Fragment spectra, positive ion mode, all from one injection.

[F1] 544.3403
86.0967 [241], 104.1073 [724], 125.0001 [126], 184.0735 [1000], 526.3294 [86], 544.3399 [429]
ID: Level 3: LPC 20:4 | C28H50NO7P | [M+H]+. The chain is known only by its carbons and double bonds. tR 30.6 min.
Assigned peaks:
  544.3399 = precursor
  526.3294 = C28H49NO6P+ (loss of H2O)
  184.0735 = C5H15NO4P+
  125.0001 = C2H6O4P+
  104.1073 = C5H14NO+
  86.0967 = C5H12N+

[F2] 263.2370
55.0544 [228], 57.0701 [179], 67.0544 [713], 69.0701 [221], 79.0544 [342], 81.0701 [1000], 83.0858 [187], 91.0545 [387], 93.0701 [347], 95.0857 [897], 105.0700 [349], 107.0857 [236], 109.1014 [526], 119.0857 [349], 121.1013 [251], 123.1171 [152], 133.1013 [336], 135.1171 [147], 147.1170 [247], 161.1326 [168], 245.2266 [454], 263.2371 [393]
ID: Ion formula C18H31O+; adduct and structure open. Confidence 1.00. tR 30.7 min.
Assigned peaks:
  263.2371 = precursor
  245.2266 = C18H29+ (loss of H2O)
  161.1326 = C12H17+
  147.1170 = C11H15+
  135.1171 = C10H15+
  133.1013 = C10H13+
  123.1171 = C9H15+
  121.1013 = C9H13+
  119.0857 = C9H11+
  109.1014 = C8H13+
  107.0857 = C8H11+
  105.0700 = C8H9+
  95.0857 = C7H11+
  93.0701 = C7H9+
  91.0545 = C7H7+
  83.0858 = C6H11+
  81.0701 = C6H9+
  79.0544 = C6H7+
  69.0701 = C5H9+
  67.0544 = C5H7+
  57.0701 = C4H9+
  55.0544 = C4H7+

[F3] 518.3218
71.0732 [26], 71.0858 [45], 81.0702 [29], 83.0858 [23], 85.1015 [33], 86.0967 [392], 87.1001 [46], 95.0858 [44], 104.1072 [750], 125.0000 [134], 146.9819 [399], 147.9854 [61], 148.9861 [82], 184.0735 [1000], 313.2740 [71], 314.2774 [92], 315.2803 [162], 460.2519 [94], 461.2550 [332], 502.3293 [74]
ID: Ion formula C24H50NNaO7P+; adduct and structure open. Likely class: Glycerophospholipids. Confidence 1.00. tR 30.8 min.
Assigned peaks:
  313.2740 = C19H37O3+
  146.9819 = C2H5NaO4P+
  104.1072 = C5H14NO+
  95.0858 = C7H11+
  86.0967 = C5H12N+
  71.0858 = C5H11+

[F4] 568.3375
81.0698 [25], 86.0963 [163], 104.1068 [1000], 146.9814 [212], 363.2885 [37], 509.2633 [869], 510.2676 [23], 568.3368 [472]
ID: C28H52NNaO7P+; most likely C28H52NO7P as [M+Na]+. No structure assigned. Confidence 0.94. tR 30.9 min.
Assigned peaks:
  568.3368 = precursor
  509.2633 = C25H43NaO7P+ (loss of C3H9N)
  146.9814 = C2H5NaO4P+
  104.1068 = C5H14NO+
  86.0963 = C5H12N+

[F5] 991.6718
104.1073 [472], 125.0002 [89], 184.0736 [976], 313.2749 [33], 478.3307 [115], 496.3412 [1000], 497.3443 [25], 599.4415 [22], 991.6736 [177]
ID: Ion formula C48H101N2O14P2+; adduct and structure open. Confidence 0.98. tR 31.0 min.
Assigned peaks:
  991.6736 = precursor
  184.0736 = C5H15NO4P+
  125.0002 = C2H6O4P+
  104.1073 = C5H14NO+

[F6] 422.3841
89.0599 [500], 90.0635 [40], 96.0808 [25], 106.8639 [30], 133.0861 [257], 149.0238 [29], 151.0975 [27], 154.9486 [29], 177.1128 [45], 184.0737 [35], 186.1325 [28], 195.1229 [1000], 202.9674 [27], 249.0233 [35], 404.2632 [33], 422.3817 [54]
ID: C23H52NO5+; most likely C23H48O5 as [M+NH4]+. No structure assigned. Confidence 0.92. tR 31.1 min.
Candidates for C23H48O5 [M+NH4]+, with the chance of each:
  2-[2-[2-(2-pentadecoxyethoxy)ethoxy]ethoxy]ethanol, CCCCCCCCCCCCCCCOCCOCCOCCOCCO: 48%
  none of these: 52%
Assigned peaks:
  422.3817 = precursor
  195.1229 = C8H19O5+

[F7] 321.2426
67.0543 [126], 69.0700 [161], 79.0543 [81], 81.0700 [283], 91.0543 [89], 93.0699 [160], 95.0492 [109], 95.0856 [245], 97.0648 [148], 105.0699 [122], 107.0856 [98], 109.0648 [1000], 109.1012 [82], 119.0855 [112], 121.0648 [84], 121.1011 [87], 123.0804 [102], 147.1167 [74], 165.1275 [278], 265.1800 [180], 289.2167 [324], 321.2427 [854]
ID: C20H33O3+; most likely C20H32O3 as [M+H]+. No structure assigned. Confidence 0.84. tR 31.2 min.
Assigned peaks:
  321.2427 = precursor
  289.2167 = C19H29O2+ (loss of CH4O)
  265.1800 = C16H25O3+ (loss of C4H8)
  165.1275 = C11H17O+
  147.1167 = C11H15+
  123.0804 = C8H11O+
  121.1011 = C9H13+
  121.0648 = C8H9O+
  119.0855 = C9H11+
  109.1012 = C8H13+
  109.0648 = C7H9O+
  107.0856 = C8H11+
  105.0699 = C8H9+
  97.0648 = C6H9O+
  95.0856 = C7H11+
  95.0492 = C6H7O+
  93.0699 = C7H9+
  91.0543 = C7H7+
  81.0700 = C6H9+
  79.0543 = C6H7+
  69.0700 = C5H9+
  67.0543 = C5H7+

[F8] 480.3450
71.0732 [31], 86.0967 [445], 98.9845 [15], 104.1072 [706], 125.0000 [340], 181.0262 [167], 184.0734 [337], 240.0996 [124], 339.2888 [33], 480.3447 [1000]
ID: C24H51NO6P+; most likely C24H50NO6P as [M+H]+. No structure assigned. Confidence 0.97. tR 31.3 min.
Assigned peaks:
  480.3447 = precursor
  339.2888 = C21H39O3+
  240.0996 = C8H19NO5P+
  184.0734 = C5H15NO4P+
  181.0262 = C5H10O5P+
  125.0000 = C2H6O4P+
  104.1072 = C5H14NO+
  86.0967 = C5H12N+

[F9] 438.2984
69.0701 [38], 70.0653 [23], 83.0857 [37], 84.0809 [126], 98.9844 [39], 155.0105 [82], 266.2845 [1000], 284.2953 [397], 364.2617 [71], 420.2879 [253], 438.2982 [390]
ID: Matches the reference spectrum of LPE O-16:1: C21H44NO6P, ion [M+H]+. The chain is known only by its carbons and double bonds. tR 31.3 min.
Assigned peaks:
  438.2982 = precursor
  420.2879 = C21H43NO5P+ (loss of H2O)
  364.2617 = C18H39NO4P+ (loss of C3H6O2)
  284.2953 = C18H38NO+
  266.2845 = C18H36N+
  155.0105 = C3H8O5P+
  98.9844 = H4O4P+
  84.0809 = C5H10N+
  83.0857 = C6H11+

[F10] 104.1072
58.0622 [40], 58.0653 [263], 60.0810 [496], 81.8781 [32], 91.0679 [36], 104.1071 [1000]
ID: Ion formula C5H14NO+; adduct and structure open. May be an in-source fragment. Confidence 1.00. tR 31.8 min.
Assigned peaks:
  104.1071 = precursor
  60.0810 = C3H10N+ (loss of C2H4O)
  58.0653 = C3H8N+ (loss of C2H6O)

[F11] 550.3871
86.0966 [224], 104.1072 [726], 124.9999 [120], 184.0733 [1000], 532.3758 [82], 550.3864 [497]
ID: Lipid: LPC 20:1 (C28H56NO7P, [M+H]+). tR 31.9 min.
Assigned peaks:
  550.3864 = precursor
  532.3758 = C28H55NO6P+ (loss of H2O)
  184.0733 = C5H15NO4P+
  124.9999 = C2H6O4P+
  104.1072 = C5H14NO+
  86.0966 = C5H12N+

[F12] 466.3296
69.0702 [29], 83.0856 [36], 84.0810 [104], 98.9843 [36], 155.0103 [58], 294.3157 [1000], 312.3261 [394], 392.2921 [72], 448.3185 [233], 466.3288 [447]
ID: C23H49NO6P+; most likely C23H48NO6P as [M+H]+. No structure assigned. Confidence 0.96. tR 32.2 min.
Assigned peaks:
  466.3288 = precursor
  448.3185 = C23H47NO5P+ (loss of H2O)
  392.2921 = C20H43NO4P+ (loss of C3H6O2)
  312.3261 = C20H42NO+
  294.3157 = C20H40N+
  155.0103 = C3H8O5P+
  84.0810 = C5H10N+

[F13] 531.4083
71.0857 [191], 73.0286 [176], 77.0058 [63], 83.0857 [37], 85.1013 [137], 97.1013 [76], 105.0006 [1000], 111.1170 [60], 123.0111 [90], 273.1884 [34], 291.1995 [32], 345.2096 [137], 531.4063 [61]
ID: Level 3: C30H58O5S | [M+H]+ | C(O)(CCCCC)CCCCCCOC(=O)CCSCCC(=O)OCCCCCCCCCCCC or isomer The spectrum does not place double bonds or branches. tR 32.3 min.
Assigned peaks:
  531.4063 = precursor
  345.2096 = C18H33O4S+
  291.1995 = C15H31O3S+
  273.1884 = C15H29O2S+
  123.0111 = C3H7O3S+
  111.1170 = C8H15+
  105.0006 = C3H5O2S+
  97.1013 = C7H13+
  85.1013 = C6H13+
  83.0857 = C6H11+
  77.0058 = C2H5OS+
  73.0286 = C3H5O2+
  71.0857 = C5H11+

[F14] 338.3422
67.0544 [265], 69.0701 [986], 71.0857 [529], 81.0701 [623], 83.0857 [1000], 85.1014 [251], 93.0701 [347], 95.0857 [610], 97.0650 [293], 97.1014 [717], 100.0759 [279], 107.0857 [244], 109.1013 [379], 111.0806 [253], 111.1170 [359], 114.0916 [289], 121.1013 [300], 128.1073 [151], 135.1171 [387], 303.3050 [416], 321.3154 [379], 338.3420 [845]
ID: C22H43NO, seen as [M+H]+: FA 22:1 amide. tR 33.7 min.
Assigned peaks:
  338.3420 = precursor
  321.3154 = C22H41O+ (loss of NH3)
  303.3050 = C22H39+ (loss of H2O + NH3)
  135.1171 = C10H15+
  128.1073 = C7H14NO+
  121.1013 = C9H13+
  114.0916 = C6H12NO+
  111.1170 = C8H15+
  111.0806 = C7H11O+
  109.1013 = C8H13+
  107.0857 = C8H11+
  100.0759 = C5H10NO+
  97.1014 = C7H13+
  97.0650 = C6H9O+
  95.0857 = C7H11+
  93.0701 = C7H9+
  85.1014 = C6H13+
  83.0857 = C6H11+
  81.0701 = C6H9+
  71.0857 = C5H11+
  69.0701 = C5H9+
  67.0544 = C5H7+

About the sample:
MS platform: Orbitrap ID-X
Preparation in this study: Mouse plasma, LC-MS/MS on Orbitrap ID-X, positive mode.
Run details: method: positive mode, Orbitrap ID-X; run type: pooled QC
Title: Snake Metabolomics bothrops Daboia
Keywords: Snake Metabolomics
